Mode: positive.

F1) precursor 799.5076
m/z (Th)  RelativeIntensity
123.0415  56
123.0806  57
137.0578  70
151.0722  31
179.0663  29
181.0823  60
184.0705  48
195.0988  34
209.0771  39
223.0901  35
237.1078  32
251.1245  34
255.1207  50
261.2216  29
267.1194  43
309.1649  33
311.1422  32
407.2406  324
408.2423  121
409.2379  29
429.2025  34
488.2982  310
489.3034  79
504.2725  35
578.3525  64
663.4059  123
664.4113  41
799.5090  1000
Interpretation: No confident match or formula. Retention 6.6 min.

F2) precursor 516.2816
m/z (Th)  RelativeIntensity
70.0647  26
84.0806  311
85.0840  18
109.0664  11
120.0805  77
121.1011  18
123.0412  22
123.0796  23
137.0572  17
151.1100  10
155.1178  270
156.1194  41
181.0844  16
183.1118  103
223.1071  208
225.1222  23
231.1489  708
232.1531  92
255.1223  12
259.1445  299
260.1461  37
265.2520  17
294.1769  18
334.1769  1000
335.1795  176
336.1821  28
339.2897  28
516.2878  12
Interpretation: Ion C26H38N5O6+, likely [M+H]+ of C26H37N5O6; structure open. Estimated probability 0.90. Retention 5.3 min.
Peak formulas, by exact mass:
84.0806 C5H10N+
120.0805 C8H10N+
155.1178 C8H15N2O+
183.1118 C9H15N2O2+
223.1071 C11H15N2O3+
231.1489 C14H19N2O+

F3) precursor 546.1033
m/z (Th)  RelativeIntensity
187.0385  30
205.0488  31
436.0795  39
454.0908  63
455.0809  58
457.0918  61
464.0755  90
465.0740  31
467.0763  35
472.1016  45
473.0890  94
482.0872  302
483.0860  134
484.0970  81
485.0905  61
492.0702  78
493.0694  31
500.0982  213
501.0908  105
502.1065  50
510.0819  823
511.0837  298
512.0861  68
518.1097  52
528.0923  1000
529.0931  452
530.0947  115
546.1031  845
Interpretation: Ion C28H20NO11+, likely [M+H]+ of C28H19NO11; structure open. Estimated probability 0.95. Retention 3.5 min.
Peak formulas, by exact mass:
454.0908 C26H16NO7+ loss of C2H4O4
457.0918 C26H17O8+ loss of C2H3NO3
464.0755 C27H14NO7+ loss of CH6O4
472.1016 C26H18NO8+ loss of C2H2O3
510.0819 C28H16NO9+ loss of 2 H2O
528.0923 C28H18NO10+ loss of H2O
546.1031 precursor
Candidates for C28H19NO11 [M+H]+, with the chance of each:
33% Plastatin, CC1Cc2cc3c(c(O)c2C(=O)O1)C(=O)C(=C1C(=O)c2c(cc4c(c2O)C(=O)OC(C)C4)C(O)=C1N)C(=O)C3=O
67% none of these

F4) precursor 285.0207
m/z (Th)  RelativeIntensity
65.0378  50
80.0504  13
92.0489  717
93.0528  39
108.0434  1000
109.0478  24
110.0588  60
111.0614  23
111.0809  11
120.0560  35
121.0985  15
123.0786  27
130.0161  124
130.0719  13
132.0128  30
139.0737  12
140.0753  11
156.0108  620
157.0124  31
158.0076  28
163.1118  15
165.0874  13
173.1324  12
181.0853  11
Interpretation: [M+H]+ of Sulfachloropyridazine (C10H9ClN4O2S); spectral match. Nc1ccc(S(=O)(=O)Nc2ccc(Cl)nn2)cc1. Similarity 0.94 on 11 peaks. Retention 2.8 min.
Peak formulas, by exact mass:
65.0378 C5H5+
92.0489 C6H6N+ loss of C4H4ClN3O2S
108.0434 C6H6NO+ loss of C4H4ClN3OS
110.0588 C6H8NO+ loss of C4H2ClN3OS
120.0560 C6H6N3+ loss of C4H4ClNO2S
130.0161 C4H5ClN3+ loss of C6H5NO2S
156.0108 C6H6NO2S+ loss of C4H4ClN3

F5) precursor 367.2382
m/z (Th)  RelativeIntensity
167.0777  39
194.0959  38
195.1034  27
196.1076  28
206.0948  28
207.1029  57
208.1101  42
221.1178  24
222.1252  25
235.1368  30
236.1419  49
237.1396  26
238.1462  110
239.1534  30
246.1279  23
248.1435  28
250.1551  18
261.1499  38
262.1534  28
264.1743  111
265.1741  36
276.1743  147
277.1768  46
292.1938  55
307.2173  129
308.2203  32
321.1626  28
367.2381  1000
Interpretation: [M+H]+ of Fumigaclavine C (C23H30N2O2); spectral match. C=CC(C)(C)c1[nH]c2cccc3c2c1CC1C3C(OC(C)=O)C(C)CN1C. Compound class: Ergoline and derivatives. Retention 3.5 min.
Peak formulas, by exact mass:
194.0959 C14H12N+ loss of C9H19NO2
195.1034 C14H13N+•
206.0948 C15H12N+ loss of C8H19NO2
207.1029 C15H13N+•
236.1419 C17H18N+ loss of C6H13NO2
238.1462 C16H18N2+•
239.1534 C16H19N2+ loss of C7H12O2
261.1499 C19H19N+•
264.1743 C19H22N+ loss of C4H9NO2
276.1743 C20H22N+ loss of C3H9NO2
367.2381 precursor

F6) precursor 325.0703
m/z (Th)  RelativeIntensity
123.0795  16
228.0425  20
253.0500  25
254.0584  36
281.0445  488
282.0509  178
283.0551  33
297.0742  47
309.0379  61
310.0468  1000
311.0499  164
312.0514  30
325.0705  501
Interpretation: Neutral formula C18H12O6 ([M+H]+); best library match Sterigmatocystin, SMILES COc1cc2c(c3oc4cccc(O)c4c(=O)c13)C1C=COC1O2. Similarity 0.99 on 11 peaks. Retention 4.5 min.
Peak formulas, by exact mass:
282.0509 C16H10O5+•
297.0742 C17H13O5+ loss of CO
309.0379 C17H9O6+ loss of CH4
310.0468 C17H10O6+•
325.0705 precursor

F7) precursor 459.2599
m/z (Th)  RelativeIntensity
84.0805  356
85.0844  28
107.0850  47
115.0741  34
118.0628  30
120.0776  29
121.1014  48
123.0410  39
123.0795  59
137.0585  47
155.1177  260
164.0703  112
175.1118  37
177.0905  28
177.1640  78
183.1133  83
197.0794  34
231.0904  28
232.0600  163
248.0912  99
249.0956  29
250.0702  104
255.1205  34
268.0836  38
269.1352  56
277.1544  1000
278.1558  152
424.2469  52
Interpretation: Ion C24H35N4O5+, likely [M+H]+ of C24H34N4O5; structure open. Estimated probability 0.91. Retention 5.4 min.
Peak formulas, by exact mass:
84.0805 C5H10N+
107.0850 C8H11+
121.1014 C9H13+
137.0585 C8H9O2+
155.1177 C8H15N2O+
164.0703 C9H10NO2+
232.0600 C12H10NO4+
248.0912 C13H14NO4+
250.0702 C12H12NO5+
277.1544 C15H21N2O3+ loss of C9H14N2O2

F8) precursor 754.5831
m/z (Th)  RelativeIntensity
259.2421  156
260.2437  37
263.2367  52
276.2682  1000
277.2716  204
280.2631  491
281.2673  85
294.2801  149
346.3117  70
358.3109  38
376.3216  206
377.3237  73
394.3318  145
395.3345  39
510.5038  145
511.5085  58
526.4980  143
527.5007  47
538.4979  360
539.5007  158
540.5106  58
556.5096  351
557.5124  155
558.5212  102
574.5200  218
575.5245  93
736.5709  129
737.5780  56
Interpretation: Ion C43H80NO9+, likely [M+H]+ of C43H79NO9; structure open. Estimated probability 0.99. Retention 7.4 min.
Peak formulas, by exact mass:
263.2367 C18H31O+
276.2682 C19H34N+
280.2631 C18H34NO+
526.4980 C36H64NO+
540.5106 C37H66NO+
558.5212 C37H68NO2+ loss of C6H12O7
736.5709 C43H78NO8+ loss of H2O

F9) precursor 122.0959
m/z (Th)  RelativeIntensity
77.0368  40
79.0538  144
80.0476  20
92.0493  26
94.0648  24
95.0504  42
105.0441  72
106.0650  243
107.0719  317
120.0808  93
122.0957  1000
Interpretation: Composition C8H12N+; not identified further. Class: Pyridines and derivatives. Estimated probability 1.00. Retention 8.4 min.
Peak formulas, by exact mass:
79.0538 C6H7+ loss of C2H5N
92.0493 C6H6N+ loss of C2H6
94.0648 C6H8N+ loss of C2H4
106.0650 C7H8N+ loss of CH4
107.0719 C7H9N+•
122.0957 precursor

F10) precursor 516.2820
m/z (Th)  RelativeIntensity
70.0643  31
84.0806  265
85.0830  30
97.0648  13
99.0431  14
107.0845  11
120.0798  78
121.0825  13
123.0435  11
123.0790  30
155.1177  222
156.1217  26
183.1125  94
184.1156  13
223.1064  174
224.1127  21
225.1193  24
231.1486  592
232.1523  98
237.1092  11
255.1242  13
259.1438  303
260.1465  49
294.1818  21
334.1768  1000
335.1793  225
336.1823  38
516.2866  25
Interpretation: Ion C26H38N5O6+, likely [M+H]+ of C26H37N5O6; structure open. Estimated probability 0.90. Retention 5.3 min.
Peak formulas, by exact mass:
84.0806 C5H10N+
120.0798 C8H10N+
155.1177 C8H15N2O+
183.1125 C9H15N2O2+
223.1064 C11H15N2O3+
231.1486 C14H19N2O+
259.1438 C15H19N2O2+

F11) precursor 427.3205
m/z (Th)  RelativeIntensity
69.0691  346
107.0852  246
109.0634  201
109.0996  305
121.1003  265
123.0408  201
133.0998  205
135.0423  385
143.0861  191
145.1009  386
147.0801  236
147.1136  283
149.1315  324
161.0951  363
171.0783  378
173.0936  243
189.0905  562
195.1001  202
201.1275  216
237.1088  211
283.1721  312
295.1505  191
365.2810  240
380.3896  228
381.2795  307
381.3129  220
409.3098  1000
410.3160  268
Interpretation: Composition C28H43O3+; not identified further. Class: Steroids and steroid derivatives. Estimated probability 1.00. Retention 6.2 min.
Peak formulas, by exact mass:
69.0691 C5H9+
107.0852 C8H11+
109.0634 C7H9O+
121.1003 C9H13+
133.0998 C10H13+
145.1009 C11H13+
147.0801 C10H11O+
149.1315 C11H17+
161.0951 C11H13O+
189.0905 C12H13O2+
195.1001 C11H15O3+
201.1275 C14H17O+
365.2810 C26H37O+ loss of C2H6O2
381.3129 C27H41O+ loss of CH2O2
409.3098 C28H41O2+ loss of H2O

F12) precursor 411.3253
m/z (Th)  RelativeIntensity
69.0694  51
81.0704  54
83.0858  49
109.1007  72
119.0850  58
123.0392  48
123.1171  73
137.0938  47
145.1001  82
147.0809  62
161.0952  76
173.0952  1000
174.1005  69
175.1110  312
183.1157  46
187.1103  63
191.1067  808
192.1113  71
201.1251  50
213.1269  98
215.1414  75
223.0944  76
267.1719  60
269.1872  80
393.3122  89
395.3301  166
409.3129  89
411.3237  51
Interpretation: Ion C28H43O2+, likely [M+H]+ of C28H42O2; structure open. Class: Steroids and steroid derivatives. Estimated probability 0.93. Retention 6.4 min.
Peak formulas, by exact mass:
69.0694 C5H9+
81.0704 C6H9+
83.0858 C6H11+
109.1007 C8H13+
119.0850 C9H11+
123.1171 C9H15+
145.1001 C11H13+
161.0952 C11H13O+
173.0952 C12H13O+
175.1110 C12H15O+
183.1157 C14H15+
187.1103 C13H15O+
191.1067 C12H15O2+
213.1269 C15H17O+ loss of C13H26O
215.1414 C15H19O+ loss of C13H24O
393.3122 C28H41O+ loss of H2O
411.3237 precursor
Candidates, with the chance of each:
18% C=C(CCC(C)C1CCC2C3=C(CCC21C)C1(C)CCC(O)CC1=CC3=O)C(C)C as [M+H]+ (in silico)
13% Ergosterol peroxide, CC(C)C(C)C=CC(C)C1CCC2C1(C)CCC1C23C=CC2(CC(O)CCC12C)OO3 as [M+H-H2O]+
69% none of these

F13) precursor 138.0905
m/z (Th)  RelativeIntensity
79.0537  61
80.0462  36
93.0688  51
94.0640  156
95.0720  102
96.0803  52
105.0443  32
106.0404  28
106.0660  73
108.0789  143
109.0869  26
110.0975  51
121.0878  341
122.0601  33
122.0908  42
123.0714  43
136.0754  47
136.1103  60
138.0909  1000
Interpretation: Ion C8H12NO+, likely [M+H]+ of C8H11NO; structure open. Estimated probability 0.91. Retention 9.1 min.
Peak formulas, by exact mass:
79.0537 C6H7+ loss of C2H5NO
93.0688 C7H9+ loss of CH3NO
94.0640 C6H8N+ loss of C2H4O
96.0803 C6H10N+ loss of C2H2O
121.0878 C8H11N+•
122.0601 C7H8NO+ loss of CH4
138.0909 precursor

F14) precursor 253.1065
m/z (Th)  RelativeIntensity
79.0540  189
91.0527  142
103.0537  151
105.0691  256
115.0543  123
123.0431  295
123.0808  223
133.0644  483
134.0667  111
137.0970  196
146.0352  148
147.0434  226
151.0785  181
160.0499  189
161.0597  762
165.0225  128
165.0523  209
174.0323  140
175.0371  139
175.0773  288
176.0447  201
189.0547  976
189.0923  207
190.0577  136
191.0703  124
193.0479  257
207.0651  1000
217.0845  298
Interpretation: Ion C13H17O5+, likely [M+H]+ of C13H16O5; structure open. Estimated probability 0.96. Retention 2.8 min.
Peak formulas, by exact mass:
79.0540 C6H7+ loss of C7H10O5
103.0537 C8H7+ loss of C5H10O5
105.0691 C8H9+ loss of C5H8O5
115.0543 C9H7+ loss of C4H10O5
133.0644 C9H9O+ loss of C4H8O4
146.0352 C9H6O2+•
147.0434 C9H7O2+ loss of C4H10O3
161.0597 C10H9O2+ loss of C3H8O3
189.0547 C11H9O3+ loss of C2H8O2
191.0703 C11H11O3+ loss of C2H6O2
193.0479 C10H9O4+ loss of C3H8O
207.0651 C11H11O4+ loss of C2H6O
217.0845 C13H13O3+ loss of 2 H2O

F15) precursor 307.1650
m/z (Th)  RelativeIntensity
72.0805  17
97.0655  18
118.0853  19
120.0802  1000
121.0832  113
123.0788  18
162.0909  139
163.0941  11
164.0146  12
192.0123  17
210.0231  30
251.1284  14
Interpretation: Ion C16H23N2O4+, likely [M+H]+ of C16H22N2O4; structure open. Class: Carboxylic acids and derivatives. Estimated probability 0.95. Retention 3.4 min.
Peak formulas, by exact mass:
120.0802 C8H10N+ loss of C8H13NO4
162.0909 C10H12NO+ loss of C6H11NO3
Candidates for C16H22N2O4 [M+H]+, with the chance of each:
30% acetyl-phenylalanylvaline, CC(=O)NC(Cc1ccccc1)C(=O)NC(C(=O)O)C(C)C
70% none of these

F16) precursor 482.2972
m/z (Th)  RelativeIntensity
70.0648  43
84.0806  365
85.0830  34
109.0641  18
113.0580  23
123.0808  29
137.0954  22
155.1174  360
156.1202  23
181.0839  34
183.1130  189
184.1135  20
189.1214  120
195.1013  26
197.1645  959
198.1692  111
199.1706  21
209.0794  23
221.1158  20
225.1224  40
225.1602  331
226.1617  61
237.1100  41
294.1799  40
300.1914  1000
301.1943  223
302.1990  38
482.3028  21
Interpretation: Ion C23H40N5O6+, likely [M+H]+ of C23H39N5O6; structure open. Estimated probability 0.92. Retention 5.2 min.
Peak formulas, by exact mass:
70.0648 C4H8N+
84.0806 C5H10N+
155.1174 C8H15N2O+
183.1130 C9H15N2O2+
197.1645 C11H21N2O+
294.1799 C15H24N3O3+ loss of C8H16N2O3
300.1914 C14H26N3O4+ loss of C9H14N2O2

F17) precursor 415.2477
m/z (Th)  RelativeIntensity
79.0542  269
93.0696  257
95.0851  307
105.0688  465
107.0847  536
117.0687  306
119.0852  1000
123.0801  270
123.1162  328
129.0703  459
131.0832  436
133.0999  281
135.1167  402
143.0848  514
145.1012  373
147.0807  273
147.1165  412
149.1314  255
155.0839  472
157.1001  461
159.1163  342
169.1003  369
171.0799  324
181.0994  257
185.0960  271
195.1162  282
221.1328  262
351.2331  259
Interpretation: Composition C25H35O5+; not identified further. Estimated probability 0.94. Retention 4.7 min.
Peak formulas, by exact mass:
79.0542 C6H7+
93.0696 C7H9+
95.0851 C7H11+
105.0688 C8H9+
107.0847 C8H11+
117.0687 C9H9+
119.0852 C9H11+
123.1162 C9H15+
129.0703 C10H9+
133.0999 C10H13+
135.1167 C10H15+
143.0848 C11H11+
145.1012 C11H13+
147.0807 C10H11O+
147.1165 C11H15+
149.1314 C11H17+
155.0839 C12H11+
157.1001 C12H13+
159.1163 C12H15+
169.1003 C13H13+
171.0799 C12H11O+
185.0960 C13H13O+
195.1162 C15H15+

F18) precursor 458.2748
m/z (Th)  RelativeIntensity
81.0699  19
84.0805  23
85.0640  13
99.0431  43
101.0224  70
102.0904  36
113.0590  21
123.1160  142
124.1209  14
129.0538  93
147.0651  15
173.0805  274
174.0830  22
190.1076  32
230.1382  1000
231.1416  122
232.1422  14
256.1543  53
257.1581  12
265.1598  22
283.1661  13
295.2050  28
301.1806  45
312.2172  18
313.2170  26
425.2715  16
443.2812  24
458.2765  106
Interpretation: Ion C23H40NO8+, likely [M+H]+ of C23H39NO8; structure open. Estimated probability 0.92. Retention 3.4 min.
Peak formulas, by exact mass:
99.0431 C5H7O2+
101.0224 C4H5O3+
123.1160 C9H15+
129.0538 C6H9O3+
173.0805 C8H13O4+
230.1382 C11H20NO4+
256.1543 C13H22NO4+
458.2765 precursor
Candidates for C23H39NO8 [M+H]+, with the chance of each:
22% CCOC(=O)CCC(=O)OCCN1C(C)(C)CC(OC(=O)CCC(=O)OCC)CC1(C)C (in silico)
78% none of these

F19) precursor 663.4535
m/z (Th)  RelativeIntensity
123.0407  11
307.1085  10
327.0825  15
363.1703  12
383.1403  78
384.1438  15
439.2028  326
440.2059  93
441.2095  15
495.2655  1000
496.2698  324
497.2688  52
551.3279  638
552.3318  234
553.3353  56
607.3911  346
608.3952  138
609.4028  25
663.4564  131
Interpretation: Tris(2,4-di-tert-butylphenyl)phosphate, C42H63O4P, [M+H]+, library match (level 2). SMILES CC(C)(C)c1ccc(OP(=O)(Oc2ccc(C(C)(C)C)cc2C(C)(C)C)Oc2ccc(C(C)(C)C)cc2C(C)(C)C)c(C(C)(C)C)c1. Belongs to Organic acids and derivatives / Organic phosphoric acids and derivatives. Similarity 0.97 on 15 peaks. Retention 8.6 min.
Peak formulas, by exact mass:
383.1403 C22H24O4P+
439.2028 C26H32O4P+
495.2655 C30H40O4P+ loss of C12H24
551.3279 C34H48O4P+ loss of C8H16
607.3911 C38H56O4P+ loss of C4H8
609.4028 C38H58O4P+ loss of C4H6
663.4564 precursor

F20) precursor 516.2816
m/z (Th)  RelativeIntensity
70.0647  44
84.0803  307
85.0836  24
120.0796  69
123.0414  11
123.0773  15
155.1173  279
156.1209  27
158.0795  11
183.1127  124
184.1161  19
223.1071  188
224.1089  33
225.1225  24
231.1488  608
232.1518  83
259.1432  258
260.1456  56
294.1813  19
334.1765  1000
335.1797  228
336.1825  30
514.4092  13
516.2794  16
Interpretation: Ion C26H38N5O6+, likely [M+H]+ of C26H37N5O6; structure open. Estimated probability 0.90. Retention 5.3 min.
Peak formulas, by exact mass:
70.0647 C4H8N+
84.0803 C5H10N+
120.0796 C8H10N+
155.1173 C8H15N2O+
183.1127 C9H15N2O2+
223.1071 C11H15N2O3+
231.1488 C14H19N2O+
259.1432 C15H19N2O2+
516.2794 precursor

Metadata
Sample origin: Penicillium multicolor
MS platform: impact HD
Preparation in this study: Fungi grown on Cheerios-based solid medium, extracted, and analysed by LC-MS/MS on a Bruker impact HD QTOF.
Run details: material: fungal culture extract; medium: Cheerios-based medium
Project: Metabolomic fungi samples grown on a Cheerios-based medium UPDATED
